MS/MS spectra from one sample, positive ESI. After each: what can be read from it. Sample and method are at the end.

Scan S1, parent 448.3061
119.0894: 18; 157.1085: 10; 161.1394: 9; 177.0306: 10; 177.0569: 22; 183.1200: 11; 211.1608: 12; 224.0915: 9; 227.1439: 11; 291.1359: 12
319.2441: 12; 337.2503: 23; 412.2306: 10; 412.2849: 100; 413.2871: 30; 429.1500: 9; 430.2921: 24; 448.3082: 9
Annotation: The ion is C26H42NO5+. Class: Steroids and steroid derivatives. Retention time: 3.7 min.
Annotated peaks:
m/z 224.0915 C11H14NO4+
m/z 227.1439 C16H19O+
m/z 319.2441 C24H31+
m/z 337.2503 C24H33O+
m/z 412.2849 C26H38NO3+ (2 H2O lost)
m/z 430.2921 C26H40NO4+ (H2O lost)
m/z 448.3082 C26H42NO5+ precursor
Chance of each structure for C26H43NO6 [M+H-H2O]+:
CC(CCC(=O)NCC(=O)O)C1CCC2C3CC(O)C4CC(O)CCC4(C)C3CC(O)C12C, p=0.21
something else, p=0.79

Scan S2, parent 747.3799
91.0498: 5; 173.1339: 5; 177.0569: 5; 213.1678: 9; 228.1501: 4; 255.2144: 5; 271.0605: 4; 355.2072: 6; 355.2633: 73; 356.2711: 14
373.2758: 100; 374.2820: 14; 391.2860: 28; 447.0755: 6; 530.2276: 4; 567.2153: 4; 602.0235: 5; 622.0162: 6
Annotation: Likely formula C36H58O16 ([M+H]+, ion C36H59O16+). Class: Steroids and steroid derivatives. Retention time: 3.9 min.
Annotated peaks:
m/z 173.1339 C13H17+
m/z 271.0605 C15H11O5+
m/z 355.2072 C26H27O+
m/z 355.2633 C24H35O2+
m/z 373.2758 C24H37O3+
m/z 391.2860 C24H39O4+
m/z 447.0755 C17H19O14+
Chance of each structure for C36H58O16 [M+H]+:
CC(CCC(=O)O)C1CCC2C3C(O)CC4CC(OC5OC(C(=O)O)C(OC6OC(CO)C(O)C(O)C6O)C(O)C5O)CCC4(C)C3CC(O)C12C (in silico), p=0.09
CC(CCC(=O)O)C1CCC2C3C(O)CC4CC(OC5OC(C(=O)O)C(O)C(OC6OC(CO)C(O)C(O)C6O)C5O)CCC4(C)C3CC(O)C12C (in silico), p=0.07
something else, p=0.84

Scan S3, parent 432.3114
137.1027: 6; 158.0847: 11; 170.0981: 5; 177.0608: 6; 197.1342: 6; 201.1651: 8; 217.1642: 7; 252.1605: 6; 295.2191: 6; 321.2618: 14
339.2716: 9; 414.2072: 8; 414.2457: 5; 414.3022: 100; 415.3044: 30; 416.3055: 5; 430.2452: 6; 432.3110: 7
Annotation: The ion is C26H42NO4+. Retention time: 4.0 min.
Annotated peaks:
m/z 201.1651 C15H21+
m/z 252.1605 C14H22NO3+
m/z 414.3022 C26H40NO3+ (H2O lost)
m/z 432.3110 C26H42NO4+ precursor

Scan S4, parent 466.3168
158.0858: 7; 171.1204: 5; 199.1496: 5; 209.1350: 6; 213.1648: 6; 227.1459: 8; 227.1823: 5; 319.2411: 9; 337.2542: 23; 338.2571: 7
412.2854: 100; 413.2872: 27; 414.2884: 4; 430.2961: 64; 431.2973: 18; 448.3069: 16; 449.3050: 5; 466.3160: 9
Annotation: Putatively glycocholic acid (C26H43NO6, [M+H]+): CC(CCC(=O)NCC(=O)O)C1CCC2C3C(O)CC4CC(O)CCC4(C)C3CC(O)C12C. Belongs to Steroids and steroid derivatives. Retention time: 4.1 min.
Annotated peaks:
m/z 199.1496 C15H19+
m/z 213.1648 C16H21+
m/z 319.2411 C24H31+
m/z 337.2542 C24H33O+
m/z 412.2854 C26H38NO3+ (3 H2O lost)
m/z 430.2961 C26H40NO4+ (2 H2O lost)
m/z 448.3069 C26H42NO5+ (H2O lost)
m/z 466.3160 C26H44NO6+ precursor

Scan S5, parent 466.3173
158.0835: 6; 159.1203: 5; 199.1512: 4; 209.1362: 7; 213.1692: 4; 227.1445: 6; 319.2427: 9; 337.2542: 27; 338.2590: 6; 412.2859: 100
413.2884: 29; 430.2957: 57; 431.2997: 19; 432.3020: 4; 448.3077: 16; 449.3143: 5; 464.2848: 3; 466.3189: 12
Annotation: Putatively glycocholic acid (C26H43NO6, [M+H]+): CC(CCC(=O)NCC(=O)O)C1CCC2C3C(O)CC4CC(O)CCC4(C)C3CC(O)C12C. Class: Lipids and lipid-like molecules / Steroids and steroid derivatives. Retention time: 4.2 min.
Annotated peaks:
m/z 227.1445 C16H19O+
m/z 319.2427 C24H31+
m/z 337.2542 C24H33O+
m/z 412.2859 C26H38NO3+ (3 H2O lost)
m/z 430.2957 C26H40NO4+ (2 H2O lost)
m/z 448.3077 C26H42NO5+ (H2O lost)
m/z 466.3189 C26H44NO6+ precursor

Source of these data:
Species: Homo sapiens
MS platform: impact
Sample: method: C18 reverse phase, ESI positive, Maxis Impact HD; extract: ethanol-water (9:1); time: day 12; clinical group: healthy; material: feces
Project: Malawi Legume Study
Keywords: Stool, metabolomics
